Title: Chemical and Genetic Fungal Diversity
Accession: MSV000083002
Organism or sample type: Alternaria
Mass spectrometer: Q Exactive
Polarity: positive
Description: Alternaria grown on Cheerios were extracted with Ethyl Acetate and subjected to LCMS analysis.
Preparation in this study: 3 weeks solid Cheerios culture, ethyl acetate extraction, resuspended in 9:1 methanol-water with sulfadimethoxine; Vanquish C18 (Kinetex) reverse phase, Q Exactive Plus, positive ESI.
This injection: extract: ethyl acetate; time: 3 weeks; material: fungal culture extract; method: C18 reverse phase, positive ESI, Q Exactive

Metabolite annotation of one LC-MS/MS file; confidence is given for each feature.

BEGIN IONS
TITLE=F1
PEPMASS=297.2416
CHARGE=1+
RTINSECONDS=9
55.054 21 C4H7+
57.070 91 C4H9+
67.054 32 C5H7+
69.070 50 C5H9+
71.085 100 C5H11+
79.054 11 C6H7+
81.070 66 C6H9+
83.049 10 C5H7O+
83.085 44 C6H11+
85.065 10 C5H9O+
85.101 41 C6H13+
89.060 18
93.070 20 C7H9+
95.085 72 C7H11+
97.101 32 C7H13+
99.080 35 C6H11O+
103.075 18 C5H11O2+
107.085 22 C8H11+
109.101 43 C8H13+
111.117 13 C8H15+
121.101 22 C9H13+
123.117 19 C9H15+
125.096 16 C8H13O+
135.116 22 C10H15+
137.132 14 C10H17+
147.116 19 C11H15+
149.132 13 C11H17+
153.128 10 C10H17O+
163.148 12 C12H19+
165.127 9 C11H17O+
183.138 8 C11H19O2+
233.225 9 C17H29+ loss of CH2O2 + H2O
239.237 10 C16H31O+ loss of C2H2O2
257.247 63
261.221 15 C18H29O+ loss of 2 H2O
279.232 44 C18H31O2+ loss of H2O
END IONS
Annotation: Ion formula C18H33O3+; adduct and structure open.

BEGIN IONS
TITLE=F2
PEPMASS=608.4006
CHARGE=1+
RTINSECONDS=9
58.065 31 C3H8N+
69.070 4 C5H9+
70.065 3 C4H8N+
86.060 7 C4H8NO+
100.112 19 C6H14N+
114.055 40 C5H8NO2+
126.128 5 C8H16N+
157.097 35 C7H13N2O2+
166.123 4 C10H16NO+
175.107 17 C7H15N2O3+
182.117 5 C10H16NO2+
186.113 3 C9H16NO3+
194.117 100 C11H16NO2+
212.128 13 C11H18NO3+
213.159 11 C11H21N2O2+
224.164 4 C13H22NO2+
239.802 3
255.169 5 C13H23N2O3+
271.165 15 C13H23N2O4+
283.165 7
326.650 3
327.076 10
340.223 6 C17H30N3O4+
368.254 13 C19H34N3O4+
383.140 15
387.960 3
439.203 16
440.205 11
453.305 77 C23H41N4O5+
454.309 7
481.300 54 C24H41N4O6+
495.264 27
496.268 14
551.330 7
552.329 5
608.401 34 precursor
END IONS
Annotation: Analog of Destruxin B (CCC(C)C1NC(=O)C2CCCN2C(=O)C(CC(C)C)OC(=O)CCNC(=O)C(C)N(C)C(=O)C(C(C)C)N(C)C1=O); mass difference +14.0157, +CH2. 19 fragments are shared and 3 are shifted. Ion C31H54N5O7+, neutral C31H53N5O7. Treat the relationship as a lead only.

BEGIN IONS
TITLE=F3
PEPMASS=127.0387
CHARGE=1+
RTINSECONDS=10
53.039 13 C4H5+ loss of C2H2O3
55.054 12 C4H7+ loss of C2O3
57.034 20 C3H5O+ loss of C3H2O2
57.070 19
59.049 5
63.995 10 C4O+•
67.018 5 C4H3O+ loss of C2H4O2
67.054 45
67.935 4
68.049 4
69.033 7 C4H5O+ loss of C2H2O2
69.070 5
71.013 4 C3H3O2+ loss of C3H4O
71.049 21 C4H7O+ loss of C2O2
79.054 11
81.033 100 C5H5O+ loss of CH2O2
81.070 63
82.037 5
82.065 10
83.049 10 C5H7O+ loss of CO2
83.085 9
84.056 4
84.081 5
85.028 11 C4H5O2+ loss of C2H2O
85.051 6
85.065 21
99.044 15 C5H7O2+ loss of CO
100.075 5
109.028 61 C6H5O2+ loss of H2O
109.065 26
109.076 4
109.101 28
110.032 5
110.060 3
111.091 4
127.039 79 precursor
END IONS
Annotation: Ion formula C6H7O3+; adduct and structure open.

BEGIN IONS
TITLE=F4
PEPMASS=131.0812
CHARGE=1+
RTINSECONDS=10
55.054 6 C4H7+ loss of CH4N2O2
57.033 5 C3H5O+ loss of C2H6N2O
57.070 5 C4H9+ loss of CH2N2O2
58.065 6 C3H8N+ loss of C2H3NO2
59.049 2
67.054 12
69.070 18
70.065 7 C4H8N+ loss of CH3NO2
71.049 5 C4H7O+ loss of CH4N2O
72.044 3
72.080 5 C4H10N+ loss of CHNO2
73.028 2
74.023 7 C2H4NO2+ loss of C3H7N
75.044 2
85.028 7 C4H5O2+ loss of CH6N2
85.076 83 C4H9N2+ loss of CH2O2
86.060 20 C4H8NO+ loss of CH3NO
86.096 10
88.003 8
88.075 6 C4H10NO+ loss of HNCO
89.059 12 C4H9O2+ loss of CH2N2
90.055 42 C3H8NO2+ loss of C2H3N
91.029 3
91.053 6
95.049 2
95.085 21
96.044 2
97.009 8
103.054 29
104.057 2
113.059 2
113.070 5 C5H9N2O+ loss of H2O
114.055 27 C5H8NO2+ loss of NH3
122.018 2
125.960 8
131.081 100 precursor
END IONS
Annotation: Ion formula C5H11N2O2+; adduct and structure open.

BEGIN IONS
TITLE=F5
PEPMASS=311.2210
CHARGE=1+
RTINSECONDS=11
55.054 30 C4H7+
57.070 45 C4H9+
67.054 55 C5H7+
69.070 56 C5H9+
71.085 41 C5H11+
79.054 9 C6H7+
81.070 55 C6H9+
83.085 37 C6H11+
85.065 8 C5H9O+
85.101 10 C6H13+
93.070 24 C7H9+
95.085 51 C7H11+
97.101 46 C7H13+
99.080 8 C6H11O+
105.070 7 C8H9+
107.085 28 C8H11+
109.065 7 C7H9O+
109.101 17 C8H13+
111.080 6 C7H11O+
111.117 9
121.101 23 C9H13+
123.117 6 C9H15+
125.096 25 C8H13O+
133.101 7
135.117 22 C10H15+
137.096 6 C9H13O+
139.075 7 C8H11O2+
147.116 8 C11H15+
149.096 7 C10H13O+
149.132 15 C11H17+
159.116 6 C12H15+
173.133 7
256.181 8
275.200 15 C18H27O2+ loss of 2 H2O
292.227 38
293.210 100 C18H29O3+ loss of H2O
END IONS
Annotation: Level 3: related to the [M+H-H2O]+ ion of 8-hydroxy-8-(3-octyloxiran-2-yl)octanoic acid, CCCCCCCCC1OC1C(O)CCCCCCC(=O)O, with +O -H2 (+13.9793 Da). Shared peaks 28, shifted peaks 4. That gives C18H31O4+. Reads as CH2 oxidized to a carbonyl. The link is tentative.

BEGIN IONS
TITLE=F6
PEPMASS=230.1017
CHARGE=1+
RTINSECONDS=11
57.034 18 C3H5O+
57.070 61 C4H9+
67.054 66 C5H7+
69.033 9 C4H5O+
69.070 26 C5H9+
71.085 21 C5H11+
81.070 25 C6H9+
83.085 10 C6H11+
85.065 17 C5H9O+
86.096 17 C5H12N+
89.059 14 C4H9O2+
91.054 16 C7H7+
93.070 9 C7H9+
95.085 29 C7H11+
97.065 16 C6H9O+
105.070 14 C8H9+
109.101 100 C8H13+
116.034 9 C4H6NO3+
117.959 46
119.085 9 C9H11+
128.034 19 C5H6NO3+
130.086 22 C6H12NO2+
133.101 9
135.970 32
142.050 16 C6H8NO3+ loss of C4H8O2
159.080 9
168.065 34 C8H10NO3+ loss of C2H6O2
170.081 58 C8H12NO3+ loss of C2H4O2
173.117 33
175.075 15
184.097 24 C9H14NO3+ loss of CH2O2
196.097 21
201.091 14
203.070 49
212.091 23 C10H14NO4+ loss of H2O
220.998 9
END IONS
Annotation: Ion formula C10H16NO5+; adduct and structure open.

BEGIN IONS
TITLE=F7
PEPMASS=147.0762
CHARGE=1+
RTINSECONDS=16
72.081 4
84.044 100 C4H6NO+ loss of CH5NO2
84.081 22
85.028 2 C4H5O2+ loss of CH6N2O
85.048 3
87.044 3
101.071 6 C4H9N2O+ loss of CH2O2
102.055 16 C4H8NO2+ loss of CH3NO
130.050 82 C5H8NO3+ loss of NH3
130.086 12
131.053 3
147.076 5 precursor
END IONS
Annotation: [M+H]+ of Glutamine (C5H10N2O3); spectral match. N=C(O)CCC(N)C(=O)O A positional isomer or stereoisomer could give the same spectrum.

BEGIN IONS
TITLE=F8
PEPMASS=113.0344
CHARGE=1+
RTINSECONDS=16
67.054 1
68.049 1
69.033 7
69.070 1
70.029 23 C3H4NO+ loss of HNCO
70.065 1
71.049 1
72.937 3
79.054 1
86.060 1
90.947 1
95.024 4 C4H3N2O+ loss of H2O
95.049 1
95.085 1
96.008 14 C4H2NO2+ loss of NH3
96.081 2
113.034 100 precursor
END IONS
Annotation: Neutral formula C4H4N2O2 ([M+H]+); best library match Uracil, SMILES O=c1cc[nH]c(=O)[nH]1. Regioisomers cannot be ruled out by MS2.

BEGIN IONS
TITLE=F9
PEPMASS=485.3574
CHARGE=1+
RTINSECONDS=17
84.081 7 C5H10N+
102.091 74 C5H12NO+
103.094 2
123.117 5 C9H15+
128.107 6 C7H14NO+
162.076 2
184.169 76 C11H22NO+
185.173 5
202.107 5 C9H16NO4+
302.195 11 C15H28NO5+
303.033 3
345.237 2
365.104 2
385.268 9 C20H37N2O5+
485.357 100 precursor
END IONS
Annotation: C26H49N2O6+; most likely C26H48N2O6 as [M+H]+. No structure assigned.
Chance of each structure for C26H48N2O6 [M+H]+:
- CC1(C)CC(OC(=O)CCC(=O)OC2CC(C)(C)N(CCO)C(C)(C)C2)CC(C)(C)N1CCO 31%
- CC1(C)CC(O)CC(C)(C)N1CCOC(=O)CCC(=O)OCCN1C(C)(C)CC(O)CC1(C)C (in silico) 5%
- CCON1C(C)(C)CC(OC(=O)CCC(=O)OC2CC(C)(C)N(OCC)C(C)(C)C2)CC1(C)C 4%
- CC(O)N1C(C)(C)CC(OC(=O)CCC(=O)OC2CC(C)(C)N(C(C)O)C(C)(C)C2)CC1(C)C 3%
- something else 57%

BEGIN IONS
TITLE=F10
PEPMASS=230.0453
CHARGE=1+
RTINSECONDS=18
70.065 13 C4H8N+
73.028 4
85.028 3
100.075 4
111.044 2
112.039 2
114.066 10
116.070 9 C5H10NO2+
122.057 4
138.016 2
139.024 14
142.086 3
152.998 2
166.047 100 C6H9NNaO3+ loss of CH4OS
166.096 3
167.051 4
180.029 3
184.063 5
188.035 5 C5H11NNaO3S+ loss of C2H2O
189.034 10
198.039 2
198.112 3
212.035 2
230.045 81 precursor
END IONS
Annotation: C7H13NNaO4S+; most likely C7H13NO4S as [M+Na]+. No structure assigned. Class: Carboxylic acids and derivatives.
Chance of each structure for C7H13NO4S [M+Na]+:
- N-Acetylmethionine sulfoxide, CC(=O)NC(CCS(C)=O)C(=O)O 29%
- something else 71%

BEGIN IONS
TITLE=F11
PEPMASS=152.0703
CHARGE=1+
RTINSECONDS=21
55.018 3
55.054 2
67.054 6 C5H7+ loss of C3H3NO2
69.070 3
79.054 9 C6H7+ loss of C2H3NO2
81.033 3
81.070 5 C6H9+ loss of C2HNO2
83.049 13 C5H7O+ loss of C3H3NO
88.023 3
93.070 9 C7H9+ loss of CHNO2
95.049 4 C6H7O+ loss of C2H3NO
95.085 4
97.028 3
97.065 4 C6H9O+ loss of C2HNO
105.070 4
107.049 6 C7H7O+ loss of CH3NO
107.085 9
109.065 4
109.101 2
110.035 3
110.060 100 C6H8NO+ loss of C2H2O
111.044 16 C6H7O2+ loss of C2H3N
111.063 4
111.080 6
111.968 6
120.044 5 C7H6NO+ loss of CH4O
123.080 3
125.060 11 C7H9O2+ loss of HCN
125.096 4
129.978 4
133.101 2
134.060 12 C8H8NO+ loss of H2O
135.044 4 C8H7O2+ loss of NH3
135.080 8
138.034 4
152.070 24 precursor
END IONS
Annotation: Ion formula C8H10NO2+; adduct and structure open.

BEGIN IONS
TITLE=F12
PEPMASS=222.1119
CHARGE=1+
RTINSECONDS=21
58.065 34
59.073 4
81.070 2 C6H9+
86.060 12
90.947 3
91.054 7 C7H7+
93.070 2 C7H9+
95.049 2 C6H7O+
97.028 2 C5H5O2+
111.044 3 C6H7O2+
119.049 40 C8H7O+
122.027 4
122.054 6
135.044 9 C8H7O2+ loss of C4H9NO
136.039 2
138.055 2
144.997 3
147.043 2 C9H7O2+ loss of C3H9NO
147.080 2 C10H11O+ loss of C2H5NO2
149.023 17 C8H5O3+ loss of C4H11N
157.974 3
158.081 3 C7H12NO3+ loss of C5H4
163.038 11 C9H7O3+ loss of C3H9N
165.066 2
175.075 5 C11H11O2+ loss of CH5NO
176.971 3
177.090 3 C11H13O2+ loss of CH3NO
178.122 42 C11H16NO+ loss of CO2
179.126 3
181.085 4 C10H13O3+ loss of C2H3N
194.982 2
199.007 7
203.069 2
205.085 5 C12H13O3+ loss of NH3
208.013 3
222.112 100 precursor
END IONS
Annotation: Ion formula C12H16NO3+; adduct and structure open.

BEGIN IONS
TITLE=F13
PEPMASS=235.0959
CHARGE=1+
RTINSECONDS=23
57.070 4 C4H9+
69.033 3
81.070 4
83.049 3
86.096 6
95.049 3
95.085 5 C7H11+
113.963 3
126.055 3
137.059 3
151.038 3
161.060 6 C10H9O2+ loss of C3H6O2
161.096 16 C11H13O+ loss of C2H2O3
174.067 10
175.075 24 C11H11O2+ loss of C2H4O2
179.106 6 C11H15O2+ loss of C2O2
185.059 12 C12H9O2+ loss of CH6O2
188.128 9
188.925 7
189.054 6 C11H9O3+ loss of C2H6O
189.091 34 C12H13O2+ loss of CH2O2
189.127 4
191.070 28 C11H11O3+ loss of C2H4O
191.106 4 C12H15O2+ loss of CO2
193.001 3
193.049 10 C10H9O4+ loss of C3H6
193.085 3
193.930 15
207.065 22 C11H11O4+ loss of C2H4
208.013 7
211.940 18
217.049 10
217.085 100 C13H13O3+ loss of H2O
217.120 3
218.089 5
235.096 81 precursor
END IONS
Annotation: C13H15O4+; most likely C13H14O4 as [M+H]+. No structure assigned.

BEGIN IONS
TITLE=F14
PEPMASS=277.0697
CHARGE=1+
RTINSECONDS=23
67.054 9 C5H7+
81.070 9 C6H9+
86.096 7
93.070 10 C7H9+
107.085 8
121.101 9
130.065 10
133.101 7
135.117 7
139.073 13
147.116 7
149.132 6
163.148 7
165.065 13
175.075 9 C11H11O2+
176.972 8
177.091 7 C11H13O2+ loss of C3O4
178.041 9
189.956 7
197.079 8
203.070 39 C12H11O3+ loss of C2H2O3
205.086 17 C12H13O3+ loss of C2O3
217.086 10
217.950 8
221.981 12
230.138 8
231.065 93 C13H11O4+ loss of CH2O2
232.068 8
233.080 37 C13H13O4+ loss of CO2
235.961 9
253.880 7
259.021 13
259.059 100 C14H11O5+ loss of H2O
260.063 10
261.075 10
277.070 44 precursor
END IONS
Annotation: C14H13O6+; most likely C14H12O6 as [M+H]+. No structure assigned.

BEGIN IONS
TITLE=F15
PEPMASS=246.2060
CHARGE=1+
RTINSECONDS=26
59.049 1 C3H7O+
62.060 6 C2H8NO+
69.034 1
69.070 1
70.065 2 C4H8N+
73.028 6 C3H5O2+
81.033 2 C5H5O+
81.070 2 C6H9+
84.044 1 C4H6NO+
85.028 1
85.065 2 C5H9O+
86.096 3 C5H12N+
97.028 1
99.044 1 C5H7O2+
102.091 30 C5H12NO+
105.070 1
106.086 8 C4H12NO2+
109.028 2
120.081 1 C8H10N+
123.116 4 C9H15+
125.023 1
127.039 4
128.951 1
129.091 2 C7H13O2+
146.117 14 C7H16NO2+
151.072 5
176.971 4
183.076 2
192.964 2
194.982 2
204.965 2
211.072 2
219.065 2
222.974 3
229.084 1
246.206 100 precursor
END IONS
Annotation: Ion formula C13H28NO3+; adduct and structure open.

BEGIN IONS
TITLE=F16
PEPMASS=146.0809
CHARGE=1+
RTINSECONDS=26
55.054 2
67.042 13
69.033 23 C4H5O+ loss of C2H7NO2
71.049 2
72.081 11 C4H10N+ loss of C2H2O3
83.049 5 C5H7O+ loss of CH5NO2
84.044 5 C4H6NO+ loss of C2H6O2
85.028 7 C4H5O2+ loss of C2H7NO
86.060 100 C4H8NO+ loss of C2H4O2
86.096 4
87.044 2
87.063 4
91.054 11
99.044 6 C5H7O2+ loss of CH5NO
100.076 5 C5H10NO+ loss of CH2O2
100.112 15
101.060 4
103.054 4
104.070 21 C4H10NO2+ loss of C2H2O
105.070 4
117.070 4
118.065 64
119.049 7
119.069 4
119.085 7
122.019 44
123.964 10
124.015 7
127.039 5
128.070 29 C6H10NO2+ loss of H2O
130.049 2
146.080 4 precursor
END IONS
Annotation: C6H12NO3+; most likely C6H11NO3 as [M+H]+. No structure assigned.
Chance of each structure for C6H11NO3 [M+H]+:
- 4-acetamidobutanoate, CC(=O)NCCCC(=O)O 28%
- something else 72%

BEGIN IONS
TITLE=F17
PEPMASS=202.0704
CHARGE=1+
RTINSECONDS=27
57.070 9 C4H9+
60.045 35 C2H6NO+
62.060 20 C2H8NO+
68.049 10 C4H6N+
72.044 19 C3H6NO+
79.054 13 C6H7+
84.044 8 C4H6NO+
86.096 47 C5H12N+
93.070 10 C7H9+
96.044 40 C5H6NO+
97.028 9 C5H5O2+
98.060 25 C5H8NO+
102.055 10 C4H8NO2+
102.091 61 C5H12NO+ loss of C3O4
112.039 25 C5H6NO2+ loss of C3H6O3
113.023 30 C5H5O3+ loss of C3H7NO2
114.055 53 C5H8NO2+ loss of C3H4O3
119.085 9
121.101 7
124.039 34 C6H6NO2+ loss of C2H6O3
125.023 33 C6H5O3+ loss of C2H7NO2
130.086 9 C6H12NO2+ loss of C2O3
137.096 11
139.072 22
142.050 100 C6H8NO3+ loss of C2H4O2
143.034 9 C6H7O4+ loss of C2H5NO
144.102 8
147.080 10
151.072 23
160.060 32 C6H10NO4+ loss of C2H2O
165.091 34
183.101 20
183.992 9
184.060 9 C8H10NO4+ loss of H2O
185.044 9 C8H9O5+ loss of NH3
202.070 33 precursor
END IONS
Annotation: Best ion formula, uncertain: C8H12NO5+.

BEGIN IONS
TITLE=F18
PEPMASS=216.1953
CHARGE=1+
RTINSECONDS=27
57.070 1 C4H9+
72.081 2 C4H10N+
76.076 21 C3H10NO+
85.065 2 C5H9O+
116.107 37 C6H14NO+
117.110 1
123.116 2 C9H15+ loss of C3H11NO2
139.072 2
151.072 1
160.133 1
216.195 100 precursor
END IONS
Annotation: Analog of 4-Hydroxy-1-(2-hydroxyethyl)-2,2,6,6-tetramethylpiperidine (CC1(C)CC(O)CC(C)(C)N1CCO); mass difference +14.0157, +CH2. 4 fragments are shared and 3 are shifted. So [M+H]+ of C12H25NO2. The scaffold is a hypothesis.
